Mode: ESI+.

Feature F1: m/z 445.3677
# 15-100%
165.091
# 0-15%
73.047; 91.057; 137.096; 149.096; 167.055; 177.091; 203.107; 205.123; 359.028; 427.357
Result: Ion formula probably C29H49O3+. Likely class: Prenol lipids. Retention time: 10.3 min.
Assigned peaks: 203.107 C13H15O2+; 177.091 C11H13O2+; 165.091 C10H13O2+; 149.096 C10H13O+; 137.096 C9H13O+

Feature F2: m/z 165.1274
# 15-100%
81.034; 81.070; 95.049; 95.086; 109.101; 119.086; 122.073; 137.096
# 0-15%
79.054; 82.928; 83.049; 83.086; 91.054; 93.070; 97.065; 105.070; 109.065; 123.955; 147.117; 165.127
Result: The ion is C11H17O+. Retention time: 10.3 min.
Assigned peaks: 165.127 precursor; 137.096 C9H13O+; 122.073 C8H10O+•; 119.086 C9H11+; 109.101 C8H13+; 109.065 C7H9O+; 105.070 C8H9+; 95.086 C7H11+; 95.049 C6H7O+; 93.070 C7H9+; 91.054 C7H7+; 83.049 C5H7O+; 81.070 C6H9+; 81.034 C5H5O+; 79.054 C6H7+

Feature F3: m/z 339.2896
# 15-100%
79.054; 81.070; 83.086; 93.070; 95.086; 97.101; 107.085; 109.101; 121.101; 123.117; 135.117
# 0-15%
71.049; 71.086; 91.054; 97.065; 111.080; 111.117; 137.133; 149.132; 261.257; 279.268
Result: Likely formula C21H40O4 ([M+H-H2O]+, ion C21H39O3+). Likely class: Glycerolipids. Retention time: 10.3 min.
Assigned peaks: 279.268 C19H35O+; 261.257 C19H33+; 149.132 C11H17+; 137.133 C10H17+; 123.117 C9H15+; 111.117 C8H15+; 109.101 C8H13+; 107.085 C8H11+; 97.101 C7H13+; 95.086 C7H11+; 93.070 C7H9+; 83.086 C6H11+; 81.070 C6H9+; 79.054 C6H7+; 71.049 C4H7O+

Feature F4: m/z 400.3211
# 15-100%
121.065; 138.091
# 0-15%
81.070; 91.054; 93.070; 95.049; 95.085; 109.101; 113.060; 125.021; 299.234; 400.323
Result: Likely formula C26H41NO2 ([M+H]+, ion C26H42NO2+). Likely class: Phenols. Retention time: 10.3 min.
Assigned peaks: 400.323 precursor; 138.091 C8H12NO+; 121.065 C8H9O+; 109.101 C8H13+; 95.085 C7H11+; 93.070 C7H9+; 81.070 C6H9+

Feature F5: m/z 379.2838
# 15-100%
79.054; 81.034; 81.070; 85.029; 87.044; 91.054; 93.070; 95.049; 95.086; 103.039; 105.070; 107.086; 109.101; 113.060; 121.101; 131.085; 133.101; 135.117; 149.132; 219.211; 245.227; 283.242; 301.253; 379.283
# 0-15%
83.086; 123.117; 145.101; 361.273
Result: The ion is C23H39O4+. Retention time: 10.3 min.
Assigned peaks: 379.283 precursor; 361.273 C23H37O3+; 301.253 C21H33O+; 283.242 C21H31+; 245.227 C18H29+; 219.211 C16H27+; 149.132 C11H17+; 145.101 C11H13+; 133.101 C10H13+; 131.085 C10H11+; 123.117 C9H15+; 113.060 C6H9O2+; 109.101 C8H13+; 107.086 C8H11+; 105.070 C8H9+; 103.039 C4H7O3+; 95.086 C7H11+; 95.049 C6H7O+; 93.070 C7H9+; 91.054 C7H7+; 87.044 C4H7O2+; 85.029 C4H5O2+; 83.086 C6H11+; 81.070 C6H9+; 81.034 C5H5O+; 79.054 C6H7+

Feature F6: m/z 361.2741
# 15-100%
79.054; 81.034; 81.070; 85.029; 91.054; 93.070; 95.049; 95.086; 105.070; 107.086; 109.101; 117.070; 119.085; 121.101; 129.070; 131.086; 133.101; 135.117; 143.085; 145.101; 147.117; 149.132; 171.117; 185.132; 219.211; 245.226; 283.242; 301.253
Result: The ion is C23H37O3+. Retention time: 10.3 min.
Assigned peaks: 301.253 C21H33O+; 283.242 C21H31+; 245.226 C18H29+; 219.211 C16H27+; 185.132 C14H17+; 171.117 C13H15+; 149.132 C11H17+; 147.117 C11H15+; 145.101 C11H13+; 143.085 C11H11+; 133.101 C10H13+; 131.086 C10H11+; 129.070 C10H9+; 119.085 C9H11+; 117.070 C9H9+; 109.101 C8H13+; 107.086 C8H11+; 105.070 C8H9+; 95.086 C7H11+; 95.049 C6H7O+; 93.070 C7H9+; 91.054 C7H7+; 85.029 C4H5O2+; 81.070 C6H9+; 81.034 C5H5O+; 79.054 C6H7+

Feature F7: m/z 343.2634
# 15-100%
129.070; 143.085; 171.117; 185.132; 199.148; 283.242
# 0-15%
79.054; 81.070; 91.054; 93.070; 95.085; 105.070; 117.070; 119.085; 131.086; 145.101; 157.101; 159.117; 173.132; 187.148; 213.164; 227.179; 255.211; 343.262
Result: The ion is C23H35O2+. Retention time: 10.4 min.
Assigned peaks: 343.262 precursor; 283.242 C21H31+; 227.179 C17H23+; 213.164 C16H21+; 199.148 C15H19+; 187.148 C14H19+; 185.132 C14H17+; 173.132 C13H17+; 171.117 C13H15+; 159.117 C12H15+; 157.101 C12H13+; 145.101 C11H13+; 143.085 C11H11+; 131.086 C10H11+; 129.070 C10H9+; 117.070 C9H9+; 105.070 C8H9+; 93.070 C7H9+; 91.054 C7H7+; 81.070 C6H9+
Structure candidates for C23H38O4 [M+H-2H2O]+, most likely first: Meteneprost, C=C1CC(O)C(C=CC(O)C(C)(C)CCCC)C1CC=CCCCC(=O)O (0.11); something else (0.89)

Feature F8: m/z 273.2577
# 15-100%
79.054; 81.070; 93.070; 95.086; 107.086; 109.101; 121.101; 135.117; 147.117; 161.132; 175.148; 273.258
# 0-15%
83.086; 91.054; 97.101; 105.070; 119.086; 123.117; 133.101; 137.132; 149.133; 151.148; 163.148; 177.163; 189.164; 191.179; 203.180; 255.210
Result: The ion is C20H33+. Retention time: 10.4 min.
Assigned peaks: 273.258 precursor; 203.180 C15H23+; 191.179 C14H23+; 189.164 C14H21+; 177.163 C13H21+; 175.148 C13H19+; 163.148 C12H19+; 161.132 C12H17+; 151.148 C11H19+; 149.133 C11H17+; 147.117 C11H15+; 137.132 C10H17+; 133.101 C10H13+; 123.117 C9H15+; 119.086 C9H11+; 109.101 C8H13+; 107.086 C8H11+; 105.070 C8H9+; 97.101 C7H13+; 95.086 C7H11+; 93.070 C7H9+; 91.054 C7H7+; 83.086 C6H11+; 81.070 C6H9+; 79.054 C6H7+

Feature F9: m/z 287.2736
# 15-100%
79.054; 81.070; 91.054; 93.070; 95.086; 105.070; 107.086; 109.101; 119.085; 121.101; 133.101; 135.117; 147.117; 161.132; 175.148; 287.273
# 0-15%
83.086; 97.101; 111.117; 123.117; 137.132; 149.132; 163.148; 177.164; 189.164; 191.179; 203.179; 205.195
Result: The ion is C21H35+. Retention time: 10.4 min.
Assigned peaks: 287.273 precursor; 205.195 C15H25+; 203.179 C15H23+; 191.179 C14H23+; 189.164 C14H21+; 177.164 C13H21+; 175.148 C13H19+; 163.148 C12H19+; 161.132 C12H17+; 149.132 C11H17+; 147.117 C11H15+; 137.132 C10H17+; 133.101 C10H13+; 123.117 C9H15+; 119.085 C9H11+; 111.117 C8H15+; 109.101 C8H13+; 107.086 C8H11+; 105.070 C8H9+; 97.101 C7H13+; 95.086 C7H11+; 93.070 C7H9+; 91.054 C7H7+; 83.086 C6H11+; 81.070 C6H9+; 79.054 C6H7+

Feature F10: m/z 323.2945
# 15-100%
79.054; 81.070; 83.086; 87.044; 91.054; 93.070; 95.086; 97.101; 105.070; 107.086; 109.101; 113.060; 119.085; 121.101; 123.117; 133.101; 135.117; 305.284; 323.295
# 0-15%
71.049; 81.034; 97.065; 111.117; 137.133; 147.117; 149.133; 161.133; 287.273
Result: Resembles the [M+H]+ spectrum of FA 20:2 (m/z 309.2788); the precursor differs by +CH2. So [M+H]+ of C21H38O2. Reads as one more CH2 (methylated form or homolog). The formula is firmer than the structure. Retention time: 10.4 min.
Assigned peaks: 323.295 precursor; 305.284 C21H37O+; 287.273 C21H35+; 161.133 C12H17+; 149.133 C11H17+; 147.117 C11H15+; 137.133 C10H17+; 133.101 C10H13+; 123.117 C9H15+; 119.085 C9H11+; 111.117 C8H15+; 109.101 C8H13+; 107.086 C8H11+; 105.070 C8H9+; 97.101 C7H13+; 97.065 C6H9O+; 95.086 C7H11+; 93.070 C7H9+; 91.054 C7H7+; 83.086 C6H11+; 81.070 C6H9+; 79.054 C6H7+

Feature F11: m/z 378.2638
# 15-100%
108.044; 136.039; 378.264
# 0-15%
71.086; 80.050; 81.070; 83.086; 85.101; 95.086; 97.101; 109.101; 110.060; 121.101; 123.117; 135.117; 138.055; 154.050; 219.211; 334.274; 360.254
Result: The ion is C22H36NO4+. Likely class: Benzene and substituted derivatives. Retention time: 10.4 min.
Assigned peaks: 378.264 precursor; 360.254 C22H34NO3+; 219.211 C16H27+; 154.050 C7H8NO3+; 136.039 C7H6NO2+; 123.117 C9H15+; 110.060 C6H8NO+; 109.101 C8H13+; 108.044 C6H6NO+; 95.086 C7H11+; 85.101 C6H13+; 83.086 C6H11+; 81.070 C6H9+; 80.050 C5H6N+; 71.086 C5H11+

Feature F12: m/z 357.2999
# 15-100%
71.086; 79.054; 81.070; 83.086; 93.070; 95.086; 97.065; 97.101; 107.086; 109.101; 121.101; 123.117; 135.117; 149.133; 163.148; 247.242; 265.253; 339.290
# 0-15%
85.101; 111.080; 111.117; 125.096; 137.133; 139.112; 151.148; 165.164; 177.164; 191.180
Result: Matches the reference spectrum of MG 18:1: C21H40O4, ion [M+H]+. (monoacylglycerol). Retention time: 10.4 min.
Assigned peaks: 339.290 C21H39O3+; 265.253 C18H33O+; 247.242 C18H31+; 191.180 C14H23+; 165.164 C12H21+; 163.148 C12H19+; 151.148 C11H19+; 149.133 C11H17+; 139.112 C9H15O+; 137.133 C10H17+; 125.096 C8H13O+; 123.117 C9H15+; 111.117 C8H15+; 111.080 C7H11O+; 109.101 C8H13+; 107.086 C8H11+; 97.101 C7H13+; 97.065 C6H9O+; 95.086 C7H11+; 93.070 C7H9+; 85.101 C6H13+; 83.086 C6H11+; 81.070 C6H9+; 79.054 C6H7+

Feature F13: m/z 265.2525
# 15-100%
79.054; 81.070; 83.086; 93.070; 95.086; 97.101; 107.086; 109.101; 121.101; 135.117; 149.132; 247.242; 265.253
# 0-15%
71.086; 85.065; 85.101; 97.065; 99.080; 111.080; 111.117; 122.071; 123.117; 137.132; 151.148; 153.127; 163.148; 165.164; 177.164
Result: The ion is C18H33O+. Likely class: Fatty Acyls. Retention time: 10.4 min.
Assigned peaks: 265.253 precursor; 247.242 C18H31+; 177.164 C13H21+; 165.164 C12H21+; 163.148 C12H19+; 153.127 C10H17O+; 151.148 C11H19+; 149.132 C11H17+; 137.132 C10H17+; 123.117 C9H15+; 111.117 C8H15+; 111.080 C7H11O+; 109.101 C8H13+; 107.086 C8H11+; 99.080 C6H11O+; 97.101 C7H13+; 97.065 C6H9O+; 95.086 C7H11+; 93.070 C7H9+; 85.101 C6H13+; 85.065 C5H9O+; 83.086 C6H11+; 81.070 C6H9+; 79.054 C6H7+; 71.086 C5H11+

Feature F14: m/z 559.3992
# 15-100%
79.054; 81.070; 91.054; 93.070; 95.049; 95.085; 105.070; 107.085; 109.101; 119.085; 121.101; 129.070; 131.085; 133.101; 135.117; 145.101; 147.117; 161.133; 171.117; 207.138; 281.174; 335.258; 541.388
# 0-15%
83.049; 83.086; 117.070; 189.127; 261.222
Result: Ion formula probably C34H55O6+. Retention time: 10.4 min.
Assigned peaks: 541.388 C34H53O5+; 335.258 C21H35O3+; 281.174 C16H25O4+; 261.222 C18H29O+; 207.138 C13H19O2+; 189.127 C13H17O+; 171.117 C13H15+; 161.133 C12H17+; 147.117 C11H15+; 145.101 C11H13+; 133.101 C10H13+; 131.085 C10H11+; 129.070 C10H9+; 119.085 C9H11+; 117.070 C9H9+; 109.101 C8H13+; 107.085 C8H11+; 105.070 C8H9+; 95.085 C7H11+; 95.049 C6H7O+; 93.070 C7H9+; 91.054 C7H7+; 83.086 C6H11+; 83.049 C5H7O+; 81.070 C6H9+; 79.054 C6H7+

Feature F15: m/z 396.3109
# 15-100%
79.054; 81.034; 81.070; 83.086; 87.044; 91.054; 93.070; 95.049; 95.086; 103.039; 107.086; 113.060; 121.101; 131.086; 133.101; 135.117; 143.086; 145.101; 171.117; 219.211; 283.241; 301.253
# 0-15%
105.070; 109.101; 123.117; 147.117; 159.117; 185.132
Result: The ion is C23H42NO4+. Retention time: 10.4 min.
Assigned peaks: 301.253 C21H33O+; 283.241 C21H31+; 219.211 C16H27+; 185.132 C14H17+; 171.117 C13H15+; 159.117 C12H15+; 147.117 C11H15+; 145.101 C11H13+; 143.086 C11H11+; 133.101 C10H13+; 131.086 C10H11+; 123.117 C9H15+; 113.060 C6H9O2+; 109.101 C8H13+; 107.086 C8H11+; 105.070 C8H9+; 103.039 C4H7O3+; 95.086 C7H11+; 95.049 C6H7O+; 93.070 C7H9+; 91.054 C7H7+; 87.044 C4H7O2+; 83.086 C6H11+; 81.070 C6H9+; 81.034 C5H5O+; 79.054 C6H7+

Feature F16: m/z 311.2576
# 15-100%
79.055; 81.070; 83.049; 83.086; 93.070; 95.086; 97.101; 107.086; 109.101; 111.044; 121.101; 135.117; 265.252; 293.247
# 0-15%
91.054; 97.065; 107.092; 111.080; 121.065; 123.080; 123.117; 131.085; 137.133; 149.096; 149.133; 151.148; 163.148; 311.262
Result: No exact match. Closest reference: FA 20:2 ([M+H]+ 309.2788), shifted by +1.9793 (+O -CH2). Ion C19H35O3+, neutral C19H34O3. The scaffold is a hypothesis. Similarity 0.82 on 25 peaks. Retention time: 10.5 min.
Assigned peaks: 293.247 C19H33O2+; 163.148 C12H19+; 151.148 C11H19+; 149.133 C11H17+; 149.096 C10H13O+; 137.133 C10H17+; 123.117 C9H15+; 123.080 C8H11O+; 121.065 C8H9O+; 111.080 C7H11O+; 111.044 C6H7O2+; 109.101 C8H13+; 107.086 C8H11+; 97.101 C7H13+; 97.065 C6H9O+; 95.086 C7H11+; 93.070 C7H9+; 91.054 C7H7+; 83.086 C6H11+; 83.049 C5H7O+; 81.070 C6H9+; 79.055 C6H7+

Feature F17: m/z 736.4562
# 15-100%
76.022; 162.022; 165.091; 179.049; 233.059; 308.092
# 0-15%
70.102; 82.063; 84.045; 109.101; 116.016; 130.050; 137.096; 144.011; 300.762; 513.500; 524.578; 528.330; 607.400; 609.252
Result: Likely formula C39H65N3O8S ([M+H]+, ion C39H66N3O8S+). Retention time: 10.5 min.
Assigned peaks: 165.091 C10H13O2+; 162.022 C5H8NO3S+; 144.011 C5H6NO2S+; 137.096 C9H13O+; 130.050 C5H8NO3+; 116.016 C4H6NOS+; 109.101 C8H13+; 84.045 C4H6NO+; 76.022 C2H6NS+

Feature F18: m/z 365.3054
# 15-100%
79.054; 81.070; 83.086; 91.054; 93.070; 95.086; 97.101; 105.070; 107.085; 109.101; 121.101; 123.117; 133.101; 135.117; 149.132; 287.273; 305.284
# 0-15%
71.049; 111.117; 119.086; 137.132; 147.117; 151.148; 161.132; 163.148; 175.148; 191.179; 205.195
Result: The ion is C23H41O3+. Retention time: 10.5 min.
Assigned peaks: 305.284 C21H37O+; 287.273 C21H35+; 205.195 C15H25+; 191.179 C14H23+; 175.148 C13H19+; 163.148 C12H19+; 161.132 C12H17+; 151.148 C11H19+; 149.132 C11H17+; 147.117 C11H15+; 137.132 C10H17+; 133.101 C10H13+; 123.117 C9H15+; 119.086 C9H11+; 111.117 C8H15+; 109.101 C8H13+; 107.085 C8H11+; 105.070 C8H9+; 97.101 C7H13+; 95.086 C7H11+; 93.070 C7H9+; 91.054 C7H7+; 83.086 C6H11+; 81.070 C6H9+; 79.054 C6H7+; 71.049 C4H7O+

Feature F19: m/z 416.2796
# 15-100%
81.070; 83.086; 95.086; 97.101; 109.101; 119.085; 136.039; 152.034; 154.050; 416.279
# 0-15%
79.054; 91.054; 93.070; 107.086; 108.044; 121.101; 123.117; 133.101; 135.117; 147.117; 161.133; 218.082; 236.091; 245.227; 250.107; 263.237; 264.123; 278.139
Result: Likely formula C25H37NO4 ([M+H]+, ion C25H38NO4+). Likely class: Benzene and substituted derivatives. Retention time: 10.5 min.
Assigned peaks: 416.279 precursor; 278.139 C15H20NO4+; 264.123 C14H18NO4+; 263.237 C18H31O+; 250.107 C13H16NO4+; 245.227 C18H29+; 236.091 C12H14NO4+; 218.082 C12H12NO3+; 161.133 C12H17+; 154.050 C7H8NO3+; 152.034 C7H6NO3+; 147.117 C11H15+; 136.039 C7H6NO2+; 133.101 C10H13+; 123.117 C9H15+; 119.085 C9H11+; 109.101 C8H13+; 108.044 C6H6NO+; 107.086 C8H11+; 97.101 C7H13+; 95.086 C7H11+; 93.070 C7H9+; 91.054 C7H7+; 83.086 C6H11+; 81.070 C6H9+; 79.054 C6H7+

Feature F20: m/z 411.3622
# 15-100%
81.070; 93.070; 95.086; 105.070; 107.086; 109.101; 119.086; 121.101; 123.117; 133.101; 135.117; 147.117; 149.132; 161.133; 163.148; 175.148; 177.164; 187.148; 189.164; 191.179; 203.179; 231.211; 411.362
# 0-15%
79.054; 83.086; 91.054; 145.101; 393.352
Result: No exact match. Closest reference: Katonic acid methyl ester, COC(=O)C1(C)CCC2(C)CCC3(C)C(=CCC4C5(C)CCC(O)C(C)(C)C5CCC43C)C2C1 ([M+H-H2O]+ 453.3727), shifted by -42.0106 (-C2H2O). Ion formula C29H47O+. The link is tentative. Retention time: 10.5 min.
Assigned peaks: 411.362 precursor; 393.352 C29H45+; 231.211 C17H27+; 203.179 C15H23+; 191.179 C14H23+; 189.164 C14H21+; 187.148 C14H19+; 177.164 C13H21+; 175.148 C13H19+; 163.148 C12H19+; 161.133 C12H17+; 149.132 C11H17+; 147.117 C11H15+; 145.101 C11H13+; 133.101 C10H13+; 123.117 C9H15+; 119.086 C9H11+; 109.101 C8H13+; 107.086 C8H11+; 105.070 C8H9+; 95.086 C7H11+; 93.070 C7H9+; 91.054 C7H7+; 83.086 C6H11+; 81.070 C6H9+; 79.054 C6H7+

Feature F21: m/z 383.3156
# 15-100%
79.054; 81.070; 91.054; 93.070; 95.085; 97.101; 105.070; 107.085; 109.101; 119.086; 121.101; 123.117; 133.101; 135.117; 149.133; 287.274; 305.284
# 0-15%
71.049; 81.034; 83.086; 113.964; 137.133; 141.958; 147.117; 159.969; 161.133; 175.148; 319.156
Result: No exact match. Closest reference: Avocadene 2-acetate, C=CCCCCCCCCCCCC(O)CC(CO)OC(C)=O ([M+H]+ 329.2686), shifted by +54.0470 (+C4H6). That gives C23H42O4 ([M+H]+). Treat the relationship as a lead only. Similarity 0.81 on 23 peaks. Retention time: 10.5 min.
Assigned peaks: 305.284 C21H37O+; 287.274 C21H35+; 175.148 C13H19+; 161.133 C12H17+; 149.133 C11H17+; 147.117 C11H15+; 137.133 C10H17+; 133.101 C10H13+; 123.117 C9H15+; 109.101 C8H13+; 107.085 C8H11+; 105.070 C8H9+; 97.101 C7H13+; 95.085 C7H11+; 93.070 C7H9+; 91.054 C7H7+; 83.086 C6H11+; 81.070 C6H9+; 79.054 C6H7+

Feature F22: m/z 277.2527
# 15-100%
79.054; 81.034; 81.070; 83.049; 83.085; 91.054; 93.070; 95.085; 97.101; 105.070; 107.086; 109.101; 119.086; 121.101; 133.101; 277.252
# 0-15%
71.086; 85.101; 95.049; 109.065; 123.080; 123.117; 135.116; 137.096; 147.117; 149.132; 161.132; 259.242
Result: The ion is C19H33O+. Retention time: 10.6 min.
Assigned peaks: 277.252 precursor; 259.242 C19H31+; 161.132 C12H17+; 149.132 C11H17+; 147.117 C11H15+; 137.096 C9H13O+; 133.101 C10H13+; 123.117 C9H15+; 123.080 C8H11O+; 119.086 C9H11+; 109.101 C8H13+; 109.065 C7H9O+; 107.086 C8H11+; 105.070 C8H9+; 97.101 C7H13+; 95.085 C7H11+; 95.049 C6H7O+; 93.070 C7H9+; 91.054 C7H7+; 85.101 C6H13+; 83.085 C6H11+; 83.049 C5H7O+; 81.070 C6H9+; 81.034 C5H5O+; 79.054 C6H7+; 71.086 C5H11+

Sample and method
Listed for the study as a whole: Homo sapiens, Solanum lycopersicum
MS platform: Q Exactive
Run details: extract: 70/30 methanol/water, SPE; group: mixture percent fecal 1_fecal 2_tomato_serum: 20_20_40_20; method: C18-polar chromatography, positive mode, Q Exactive; material: mixture of extracts
Dataset: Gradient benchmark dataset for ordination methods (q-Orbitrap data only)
